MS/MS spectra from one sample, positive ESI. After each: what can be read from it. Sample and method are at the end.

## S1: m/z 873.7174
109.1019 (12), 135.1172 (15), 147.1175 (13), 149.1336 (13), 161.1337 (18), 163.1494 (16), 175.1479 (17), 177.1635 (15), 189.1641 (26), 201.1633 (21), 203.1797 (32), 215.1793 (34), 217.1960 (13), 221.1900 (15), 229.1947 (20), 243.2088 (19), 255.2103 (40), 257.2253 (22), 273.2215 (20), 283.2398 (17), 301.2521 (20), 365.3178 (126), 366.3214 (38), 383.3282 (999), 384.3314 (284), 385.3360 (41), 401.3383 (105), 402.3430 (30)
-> Best ion formula, uncertain: C54H97O8+. Class: Steroids and steroid derivatives. Retention time: 5.7 min.
Peaks: 255.2103 = C19H27+ | 365.3178 = C27H41+ | 383.3282 = C27H43O+ | 401.3383 = C27H45O2+
Ranked candidates for C27H48O4 [2M+H]+: CC(CCC(O)C(C)(C)O)C1CCC2C3C(O)CC4CC(O)CCC4(C)C3CCC12C, p=0.16 | CC(CO)CCCC(C)(O)C1CCC2C3CC(O)C4CC(O)CCC4(C)C3CCC21C, p=0.09 | CC(CCC(O)C(C)(C)O)C1CCC2C3CC(O)C4CC(O)CCC4(C)C3CCC12C (in silico), p=0.08 | other, p=0.67

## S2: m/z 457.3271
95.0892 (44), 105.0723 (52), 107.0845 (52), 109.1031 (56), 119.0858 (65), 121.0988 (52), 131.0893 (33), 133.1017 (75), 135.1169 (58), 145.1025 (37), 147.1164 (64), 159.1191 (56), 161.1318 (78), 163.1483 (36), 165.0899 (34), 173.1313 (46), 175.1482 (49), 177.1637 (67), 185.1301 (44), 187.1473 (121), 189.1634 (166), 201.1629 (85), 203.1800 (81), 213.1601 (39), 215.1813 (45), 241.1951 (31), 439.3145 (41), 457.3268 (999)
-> Ion formula C29H45O4+; adduct and structure open. Retention time: 5.6 min.
Peaks: 107.0845 = C8H11+ | 119.0858 = C9H11+ | 133.1017 = C10H13+ | 135.1169 = C10H15+ | 147.1164 = C11H15+ | 161.1318 = C12H17+ | 163.1483 = C12H19+ | 165.0899 = C10H13O2+ | 173.1313 = C13H17+ | 175.1482 = C13H19+ | 177.1637 = C13H21+ | 187.1473 = C14H19+ | 189.1634 = C14H21+ | 201.1629 = C15H21+ | 203.1800 = C15H23+ | 241.1951 = C18H25+ | 457.3268 = C29H45O4+ (precursor)

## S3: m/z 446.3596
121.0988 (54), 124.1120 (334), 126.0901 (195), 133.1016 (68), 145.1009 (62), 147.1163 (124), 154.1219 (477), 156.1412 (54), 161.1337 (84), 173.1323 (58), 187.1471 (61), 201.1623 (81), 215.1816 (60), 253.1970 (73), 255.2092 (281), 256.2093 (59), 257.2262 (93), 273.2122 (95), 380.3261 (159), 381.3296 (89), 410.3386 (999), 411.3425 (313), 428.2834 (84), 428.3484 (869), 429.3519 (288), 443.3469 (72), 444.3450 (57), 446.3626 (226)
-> Likely formula C28H47NO3 ([M+H]+, ion C28H48NO3+). Class: Steroids and steroid derivatives. Retention time: 6.5 min.
Peaks: 124.1120 = C8H14N+ | 126.0901 = C7H12NO+ | 133.1016 = C10H13+ | 145.1009 = C11H13+ | 147.1163 = C11H15+ | 154.1219 = C9H16NO+ | 173.1323 = C13H17+ | 187.1471 = C14H19+ | 201.1623 = C15H21+ | 255.2092 = C19H27+ (loss of C9H21NO3) | 257.2262 = C19H29+ (loss of C9H19NO3) | 410.3386 = C28H44NO+ (loss of 2 H2O) | 428.3484 = C28H46NO2+ (loss of H2O) | 446.3626 = C28H48NO3+ (precursor)

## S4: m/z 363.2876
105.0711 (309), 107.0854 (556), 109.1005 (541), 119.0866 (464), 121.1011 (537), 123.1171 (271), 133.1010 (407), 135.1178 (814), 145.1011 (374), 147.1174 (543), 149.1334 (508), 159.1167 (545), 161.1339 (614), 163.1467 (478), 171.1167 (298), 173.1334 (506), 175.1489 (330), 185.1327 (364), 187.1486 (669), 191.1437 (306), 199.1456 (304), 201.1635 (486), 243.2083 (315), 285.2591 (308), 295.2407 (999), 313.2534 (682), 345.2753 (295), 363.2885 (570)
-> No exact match. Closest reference: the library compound, COC(=O)CCC(C)C1CCC2C3CCC4C=CCCC4(C)C3CC(O)C12C ([M+H]+ 389.3050), shifted by -26.0157 (-C2H2). Formula C23H38O3, [M+H]+. The link is tentative. Retention time: 5.9 min.
Peaks: 107.0854 = C8H11+ | 109.1005 = C8H13+ | 119.0866 = C9H11+ | 121.1011 = C9H13+ | 123.1171 = C9H15+ | 133.1010 = C10H13+ | 135.1178 = C10H15+ | 145.1011 = C11H13+ | 147.1174 = C11H15+ | 149.1334 = C11H17+ | 159.1167 = C12H15+ | 163.1467 = C12H19+ | 171.1167 = C13H15+ (loss of C10H24O3) | 173.1334 = C13H17+ (loss of C10H22O3) | 175.1489 = C13H19+ (loss of C10H20O3) | 185.1327 = C14H17+ (loss of C9H22O3) | 187.1486 = C14H19+ (loss of C9H20O3) | 201.1635 = C15H21+ (loss of C8H18O3) | 295.2407 = C22H31+ (loss of CH8O3) | 313.2534 = C22H33O+ (loss of CH6O2) | 363.2885 = C23H39O3+ (precursor)

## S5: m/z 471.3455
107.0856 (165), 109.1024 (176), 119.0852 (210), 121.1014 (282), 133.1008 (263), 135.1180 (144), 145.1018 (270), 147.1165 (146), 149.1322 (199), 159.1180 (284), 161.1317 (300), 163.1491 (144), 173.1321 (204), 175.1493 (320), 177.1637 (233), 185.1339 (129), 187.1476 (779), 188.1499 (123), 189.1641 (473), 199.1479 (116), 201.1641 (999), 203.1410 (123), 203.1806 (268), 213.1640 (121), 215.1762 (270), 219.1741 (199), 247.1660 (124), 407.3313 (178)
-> Likely formula C30H46O4 ([M+H]+, ion C30H47O4+). Class: Prenol lipids. Retention time: 6.4 min.
Peaks: 107.0856 = C8H11+ | 119.0852 = C9H11+ | 121.1014 = C9H13+ | 133.1008 = C10H13+ | 135.1180 = C10H15+ | 145.1018 = C11H13+ | 147.1165 = C11H15+ | 149.1322 = C11H17+ | 161.1317 = C12H17+ | 163.1491 = C12H19+ | 173.1321 = C13H17+ | 175.1493 = C13H19+ | 177.1637 = C13H21+ | 187.1476 = C14H19+ | 189.1641 = C14H21+ | 199.1479 = C15H19+ | 201.1641 = C15H21+ | 203.1410 = C14H19O+ | 203.1806 = C15H23+ | 213.1640 = C16H21+ | 219.1741 = C15H23O+ | 407.3313 = C29H43O+ (loss of CH2O2 + H2O)
Ranked candidates: CC1(C)CCC2(C(=O)O)CCC3(C)C(=CCC4C5(C)CCC(=O)C(C)(CO)C5CCC43C)C2C1 as [M+H]+, p=0.04 | C=C(C)C1CCC2(C(=O)O)CCC3(C)C(CCC4C5(C)CCC(=O)C(C)(C)C5C(O)CC43C)C12 as [M+H]+, p=0.04 | Asiatic Acid, CC1CCC2(C(=O)O)CCC3(C)C(=CCC4C5(C)CC(O)C(O)C(C)(CO)C5CCC43C)C2C1C as [M+H-H2O]+, p=0.03 | other, p=0.89

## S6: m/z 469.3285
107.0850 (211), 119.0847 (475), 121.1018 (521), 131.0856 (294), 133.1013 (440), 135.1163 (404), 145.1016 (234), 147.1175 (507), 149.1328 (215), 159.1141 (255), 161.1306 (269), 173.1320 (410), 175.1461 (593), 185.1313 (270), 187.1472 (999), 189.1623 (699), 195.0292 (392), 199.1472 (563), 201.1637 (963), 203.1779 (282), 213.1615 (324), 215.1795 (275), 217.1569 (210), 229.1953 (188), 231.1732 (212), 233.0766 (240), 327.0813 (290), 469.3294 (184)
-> Ion formula C30H45O4+; adduct and structure open. Class: Prenol lipids. Retention time: 6.5 min.
Peaks: 107.0850 = C8H11+ | 119.0847 = C9H11+ | 121.1018 = C9H13+ | 131.0856 = C10H11+ | 133.1013 = C10H13+ | 135.1163 = C10H15+ | 145.1016 = C11H13+ | 147.1175 = C11H15+ | 149.1328 = C11H17+ | 161.1306 = C12H17+ | 173.1320 = C13H17+ | 175.1461 = C13H19+ | 185.1313 = C14H17+ | 187.1472 = C14H19+ | 189.1623 = C14H21+ | 199.1472 = C15H19+ | 201.1637 = C15H21+ | 203.1779 = C15H23+ | 213.1615 = C16H21+ | 215.1795 = C16H23+ | 217.1569 = C15H21O+ | 229.1953 = C17H25+ | 231.1732 = C16H23O+ | 469.3294 = C30H45O4+ (precursor)

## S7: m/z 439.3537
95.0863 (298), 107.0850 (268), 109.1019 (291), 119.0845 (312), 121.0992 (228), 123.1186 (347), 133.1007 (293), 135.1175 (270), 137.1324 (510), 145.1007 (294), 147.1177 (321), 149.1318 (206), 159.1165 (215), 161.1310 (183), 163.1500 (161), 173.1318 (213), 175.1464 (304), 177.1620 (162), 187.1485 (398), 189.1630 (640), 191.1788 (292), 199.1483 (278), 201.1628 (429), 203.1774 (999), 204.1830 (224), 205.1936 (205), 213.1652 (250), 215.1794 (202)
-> Ion formula C30H47O2+; adduct and structure open. Retention time: 5.8 min.
Peaks: 95.0863 = C7H11+ | 107.0850 = C8H11+ | 109.1019 = C8H13+ | 119.0845 = C9H11+ | 133.1007 = C10H13+ | 135.1175 = C10H15+ | 137.1324 = C10H17+ | 145.1007 = C11H13+ | 147.1177 = C11H15+ | 149.1318 = C11H17+ | 159.1165 = C12H15+ | 161.1310 = C12H17+ | 173.1318 = C13H17+ | 175.1464 = C13H19+ | 177.1620 = C13H21+ | 187.1485 = C14H19+ | 189.1630 = C14H21+ | 191.1788 = C14H23+ | 199.1483 = C15H19+ | 201.1628 = C15H21+ | 203.1774 = C15H23+ | 205.1936 = C15H25+ | 213.1652 = C16H21+ | 215.1794 = C16H23+

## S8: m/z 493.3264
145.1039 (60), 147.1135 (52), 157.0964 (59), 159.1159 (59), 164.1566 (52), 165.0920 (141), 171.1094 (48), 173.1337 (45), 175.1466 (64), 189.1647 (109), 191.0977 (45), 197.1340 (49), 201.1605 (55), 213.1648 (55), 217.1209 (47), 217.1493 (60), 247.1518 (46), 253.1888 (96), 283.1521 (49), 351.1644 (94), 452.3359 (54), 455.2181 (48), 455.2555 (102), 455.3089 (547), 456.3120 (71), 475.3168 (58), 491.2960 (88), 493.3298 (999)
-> Ion formula C30H46NaO4+; adduct and structure open. This ion alone may not settle the call. Retention time: 6.8 min.
Peaks: 159.1159 = C12H15+ | 165.0920 = C10H13O2+ | 189.1647 = C14H21+ | 213.1648 = C16H21+ | 455.3089 = C27H44NaO4+ (loss of C3H2) | 475.3168 = C30H44NaO3+ (loss of H2O) | 493.3298 = C30H46NaO4+ (precursor)

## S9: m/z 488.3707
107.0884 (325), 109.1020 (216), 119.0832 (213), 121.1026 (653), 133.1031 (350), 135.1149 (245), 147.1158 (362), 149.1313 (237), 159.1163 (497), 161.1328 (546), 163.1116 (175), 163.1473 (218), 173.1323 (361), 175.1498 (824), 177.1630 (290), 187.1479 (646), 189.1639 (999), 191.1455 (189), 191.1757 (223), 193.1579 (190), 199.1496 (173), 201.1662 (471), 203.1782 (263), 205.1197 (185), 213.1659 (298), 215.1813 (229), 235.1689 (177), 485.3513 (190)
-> Ion formula C30H50NO4+; adduct and structure open. Retention time: 6.0 min.
Peaks: 109.1020 = C8H13+ | 147.1158 = C11H15+ | 149.1313 = C11H17+ | 159.1163 = C12H15+ | 161.1328 = C12H17+ | 163.1116 = C11H15O+ | 163.1473 = C12H19+ | 173.1323 = C13H17+ | 177.1630 = C13H21+ | 187.1479 = C14H19+ | 189.1639 = C14H21+ | 193.1579 = C13H21O+ | 203.1782 = C15H23+ | 235.1689 = C15H23O2+

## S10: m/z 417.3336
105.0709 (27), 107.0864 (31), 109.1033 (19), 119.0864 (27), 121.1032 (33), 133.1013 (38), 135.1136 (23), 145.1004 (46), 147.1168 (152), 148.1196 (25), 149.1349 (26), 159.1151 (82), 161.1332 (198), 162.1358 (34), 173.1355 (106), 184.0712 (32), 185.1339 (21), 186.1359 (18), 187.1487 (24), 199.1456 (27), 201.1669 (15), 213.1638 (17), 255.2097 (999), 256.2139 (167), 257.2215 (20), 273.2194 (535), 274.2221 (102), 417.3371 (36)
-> Tentative: Tigogenin (C27H44O3, [M+H]+), CC1CCC2(OC1)OC1CC3C4CCC5CC(O)CCC5(C)C4CCC3(C)C1C2C, or a close isomer. Belongs to Prenol lipids. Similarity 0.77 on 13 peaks. Retention time: 7.9 min.
Peaks: 105.0709 = C8H9+ | 133.1013 = C10H13+ | 145.1004 = C11H13+ | 147.1168 = C11H15+ | 159.1151 = C12H15+ | 161.1332 = C12H17+ | 255.2097 = C19H27+ (loss of C8H18O3) | 273.2194 = C19H29O+ (loss of C8H16O2)

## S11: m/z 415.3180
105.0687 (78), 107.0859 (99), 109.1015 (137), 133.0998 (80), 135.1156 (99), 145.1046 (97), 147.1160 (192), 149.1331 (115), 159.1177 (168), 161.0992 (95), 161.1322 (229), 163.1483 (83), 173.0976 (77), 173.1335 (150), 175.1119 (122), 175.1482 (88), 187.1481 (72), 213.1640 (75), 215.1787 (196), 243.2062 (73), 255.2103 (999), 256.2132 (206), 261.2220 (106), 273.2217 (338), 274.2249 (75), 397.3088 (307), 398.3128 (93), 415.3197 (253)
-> Level 3: related to the [M+H-H2O]+ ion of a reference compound, COC(=O)C=CC(C)C1CCC2C3C(O)CC4CC(O)CCC4(C)C3CCC12C, with +C2H4 (+28.0313 Da). Ion formula C27H43O3+. Treat the relationship as a lead only. Retention time: 6.3 min.
Peaks: 105.0687 = C8H9+ | 107.0859 = C8H11+ | 109.1015 = C8H13+ | 133.0998 = C10H13+ | 135.1156 = C10H15+ | 147.1160 = C11H15+ | 149.1331 = C11H17+ | 159.1177 = C12H15+ | 161.1322 = C12H17+ | 163.1483 = C12H19+ | 173.1335 = C13H17+ | 175.1119 = C12H15O+ | 175.1482 = C13H19+ | 187.1481 = C14H19+ | 213.1640 = C16H21+ | 215.1787 = C16H23+ | 255.2103 = C19H27+ (loss of C8H16O3) | 273.2217 = C19H29O+ (loss of C8H14O2) | 397.3088 = C27H41O2+ (loss of H2O) | 415.3197 = C27H43O3+ (precursor)

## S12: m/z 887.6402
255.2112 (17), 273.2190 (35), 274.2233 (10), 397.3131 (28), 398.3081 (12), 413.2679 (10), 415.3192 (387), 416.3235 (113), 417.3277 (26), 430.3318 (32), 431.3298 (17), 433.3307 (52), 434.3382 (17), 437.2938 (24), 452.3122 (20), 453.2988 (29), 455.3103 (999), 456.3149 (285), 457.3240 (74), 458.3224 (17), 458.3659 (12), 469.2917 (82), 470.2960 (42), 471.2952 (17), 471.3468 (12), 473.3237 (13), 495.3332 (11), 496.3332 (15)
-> Ion formula C54H88NaO8+; adduct and structure open. Retention time: 6.2 min.
Peaks: 457.3240 = C27H46NaO4+
Ranked candidates for C27H44O4 [2M+Na]+: Calcitetrol, C=C1C(=CC=C2CCCC3(C)C2CCC3C(C)CCC(O)C(C)(C)O)CC(O)CC1O, p=0.30 | C=C1C(=CC=C2CCC(O)C3(C)C2CCC3C(C)CCCC(C)(C)O)CC(O)CC1O, p=0.11 | Chlorogenin, CC1CCC2(OC1)OC1CC3C4CC(O)C5CC(O)CCC5(C)C4CCC3(C)C1C2C, p=0.04 | Gitogenin, CC1CCC2(OC1)OC1CC3C4CCC5CC(O)C(O)CC5(C)C4CCC3(C)C1C2C, p=0.04 | other, p=0.51

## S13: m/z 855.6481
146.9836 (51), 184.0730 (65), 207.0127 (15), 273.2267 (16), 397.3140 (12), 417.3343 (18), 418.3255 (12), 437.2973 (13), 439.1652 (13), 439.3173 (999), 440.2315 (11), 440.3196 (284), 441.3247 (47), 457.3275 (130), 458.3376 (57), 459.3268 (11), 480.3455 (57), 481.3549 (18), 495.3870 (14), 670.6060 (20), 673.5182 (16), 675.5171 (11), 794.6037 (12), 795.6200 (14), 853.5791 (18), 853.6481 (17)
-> Ion formula C54H88NaO6+; adduct and structure open. Retention time: 7.8 min.

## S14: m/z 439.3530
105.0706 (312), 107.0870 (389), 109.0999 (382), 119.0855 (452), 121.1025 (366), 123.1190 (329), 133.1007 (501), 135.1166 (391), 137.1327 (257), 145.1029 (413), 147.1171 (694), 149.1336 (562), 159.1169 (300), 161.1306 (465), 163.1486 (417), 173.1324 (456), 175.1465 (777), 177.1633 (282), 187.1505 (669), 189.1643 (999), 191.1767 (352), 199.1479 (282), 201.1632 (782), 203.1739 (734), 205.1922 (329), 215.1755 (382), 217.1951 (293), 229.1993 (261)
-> Ion formula C30H47O2+; adduct and structure open. Retention time: 7.0 min.
Peaks: 105.0706 = C8H9+ | 109.0999 = C8H13+ | 119.0855 = C9H11+ | 133.1007 = C10H13+ | 135.1166 = C10H15+ | 137.1327 = C10H17+ | 147.1171 = C11H15+ | 149.1336 = C11H17+ | 159.1169 = C12H15+ | 161.1306 = C12H17+ | 163.1486 = C12H19+ | 173.1324 = C13H17+ | 175.1465 = C13H19+ | 177.1633 = C13H21+ | 189.1643 = C14H21+ | 199.1479 = C15H19+ | 201.1632 = C15H21+ | 217.1951 = C16H25+

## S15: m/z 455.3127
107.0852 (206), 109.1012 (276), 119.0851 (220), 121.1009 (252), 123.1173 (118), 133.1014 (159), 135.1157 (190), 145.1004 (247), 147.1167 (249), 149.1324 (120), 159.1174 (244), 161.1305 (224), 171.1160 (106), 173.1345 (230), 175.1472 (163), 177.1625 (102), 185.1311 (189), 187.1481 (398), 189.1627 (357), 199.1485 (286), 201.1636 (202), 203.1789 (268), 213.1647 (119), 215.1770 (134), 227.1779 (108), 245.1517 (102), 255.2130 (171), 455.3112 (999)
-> Ion formula C29H43O4+; adduct and structure open. Retention time: 6.1 min.
Peaks: 107.0852 = C8H11+ | 109.1012 = C8H13+ | 119.0851 = C9H11+ | 121.1009 = C9H13+ | 123.1173 = C9H15+ | 133.1014 = C10H13+ | 135.1157 = C10H15+ | 145.1004 = C11H13+ | 147.1167 = C11H15+ | 149.1324 = C11H17+ | 159.1174 = C12H15+ | 171.1160 = C13H15+ | 175.1472 = C13H19+ | 177.1625 = C13H21+ | 185.1311 = C14H17+ | 187.1481 = C14H19+ | 189.1627 = C14H21+ | 199.1485 = C15H19+ | 201.1636 = C15H21+ | 203.1789 = C15H23+ | 213.1647 = C16H21+ | 215.1770 = C16H23+ | 227.1779 = C17H23+ | 245.1517 = C16H21O2+ | 455.3112 = C29H43O4+ (precursor)

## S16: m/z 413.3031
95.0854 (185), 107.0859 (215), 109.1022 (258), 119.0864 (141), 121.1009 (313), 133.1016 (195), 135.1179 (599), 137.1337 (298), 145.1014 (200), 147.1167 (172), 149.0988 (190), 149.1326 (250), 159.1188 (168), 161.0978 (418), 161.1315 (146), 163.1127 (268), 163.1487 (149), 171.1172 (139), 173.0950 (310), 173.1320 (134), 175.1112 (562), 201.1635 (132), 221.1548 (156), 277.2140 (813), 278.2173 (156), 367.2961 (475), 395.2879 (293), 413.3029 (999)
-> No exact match. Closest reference: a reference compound, CC(CCC(=O)O)C1CCC2C3=CC=C4CC(=O)CCC4(C)C3CCC21C ([M+H]+ 371.2581), shifted by +42.0470 (+C3H6). Ion C27H41O3+, neutral C27H40O3. Treat the relationship as a lead only. Retention time: 7.0 min.
Peaks: 95.0854 = C7H11+ | 107.0859 = C8H11+ | 119.0864 = C9H11+ | 121.1009 = C9H13+ | 133.1016 = C10H13+ | 135.1179 = C10H15+ | 145.1014 = C11H13+ | 147.1167 = C11H15+ | 149.1326 = C11H17+ | 161.1315 = C12H17+ | 163.1127 = C11H15O+ | 163.1487 = C12H19+ | 171.1172 = C13H15+ | 173.0950 = C12H13O+ | 173.1320 = C13H17+ | 175.1112 = C12H15O+ | 201.1635 = C15H21+ | 221.1548 = C14H21O2+ (loss of C13H20O) | 277.2140 = C18H29O2+ (loss of C9H12O) | 413.3029 = C27H41O3+ (precursor)

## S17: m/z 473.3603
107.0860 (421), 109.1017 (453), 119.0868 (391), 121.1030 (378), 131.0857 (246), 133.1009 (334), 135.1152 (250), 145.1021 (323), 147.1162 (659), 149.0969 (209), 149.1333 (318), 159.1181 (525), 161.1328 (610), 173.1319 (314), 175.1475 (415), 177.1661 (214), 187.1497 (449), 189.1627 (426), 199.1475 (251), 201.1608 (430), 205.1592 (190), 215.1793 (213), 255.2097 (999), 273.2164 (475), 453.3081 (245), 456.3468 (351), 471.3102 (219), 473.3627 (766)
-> Ion formula C30H49O4+; adduct and structure open. Retention time: 5.6 min.
Peaks: 107.0860 = C8H11+ | 109.1017 = C8H13+ | 131.0857 = C10H11+ | 133.1009 = C10H13+ | 135.1152 = C10H15+ | 145.1021 = C11H13+ | 147.1162 = C11H15+ | 149.0969 = C10H13O+ | 149.1333 = C11H17+ | 161.1328 = C12H17+ | 173.1319 = C13H17+ | 175.1475 = C13H19+ | 189.1627 = C14H21+ | 199.1475 = C15H19+ | 205.1592 = C14H21O+ | 215.1793 = C16H23+ | 255.2097 = C19H27+ | 473.3627 = C30H49O4+ (precursor)

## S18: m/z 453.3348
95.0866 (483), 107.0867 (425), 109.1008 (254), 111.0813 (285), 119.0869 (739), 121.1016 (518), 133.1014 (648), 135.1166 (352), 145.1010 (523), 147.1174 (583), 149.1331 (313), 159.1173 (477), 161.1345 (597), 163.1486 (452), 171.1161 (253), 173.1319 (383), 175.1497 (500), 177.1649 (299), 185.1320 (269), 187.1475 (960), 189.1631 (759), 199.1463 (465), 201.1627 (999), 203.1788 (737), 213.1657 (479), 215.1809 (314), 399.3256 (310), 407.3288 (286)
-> Ion formula C30H45O3+; adduct and structure open. Retention time: 6.4 min.
Peaks: 95.0866 = C7H11+ | 107.0867 = C8H11+ | 109.1008 = C8H13+ | 111.0813 = C7H11O+ | 121.1016 = C9H13+ | 133.1014 = C10H13+ | 135.1166 = C10H15+ | 145.1010 = C11H13+ | 147.1174 = C11H15+ | 149.1331 = C11H17+ | 159.1173 = C12H15+ | 163.1486 = C12H19+ | 171.1161 = C13H15+ | 173.1319 = C13H17+ | 177.1649 = C13H21+ | 185.1320 = C14H17+ | 187.1475 = C14H19+ | 189.1631 = C14H21+ | 199.1463 = C15H19+ | 201.1627 = C15H21+ | 203.1788 = C15H23+ | 399.3256 = C27H43O2+ (loss of C3H2O) | 407.3288 = C29H43O+ (loss of CH2O2)

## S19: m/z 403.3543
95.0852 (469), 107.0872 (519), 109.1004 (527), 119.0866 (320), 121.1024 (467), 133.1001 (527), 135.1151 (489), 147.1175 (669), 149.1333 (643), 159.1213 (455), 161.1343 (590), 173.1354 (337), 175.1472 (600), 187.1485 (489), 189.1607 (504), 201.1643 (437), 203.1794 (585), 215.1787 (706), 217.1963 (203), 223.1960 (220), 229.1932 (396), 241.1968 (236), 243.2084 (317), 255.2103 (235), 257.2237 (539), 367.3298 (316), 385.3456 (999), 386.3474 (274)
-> Ion formula C27H47O2+; adduct and structure open. Retention time: 6.7 min.
Peaks: 95.0852 = C7H11+ | 109.1004 = C8H13+ | 119.0866 = C9H11+ | 133.1001 = C10H13+ | 135.1151 = C10H15+ | 147.1175 = C11H15+ | 149.1333 = C11H17+ | 175.1472 = C13H19+ | 187.1485 = C14H19+ | 201.1643 = C15H21+ | 203.1794 = C15H23+ | 215.1787 = C16H23+ (loss of C11H24O2) | 217.1963 = C16H25+ (loss of C11H22O2) | 229.1932 = C17H25+ (loss of C10H22O2) | 243.2084 = C18H27+ (loss of C9H20O2) | 257.2237 = C19H29+ (loss of C8H18O2) | 385.3456 = C27H45O+ (loss of H2O)

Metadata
Source given for the study: animalia
Mass spectrometer: maXis
Preparation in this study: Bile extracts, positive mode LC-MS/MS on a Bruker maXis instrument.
Material: bile
Method: positive mode LC-MS/MS, maXis
Title: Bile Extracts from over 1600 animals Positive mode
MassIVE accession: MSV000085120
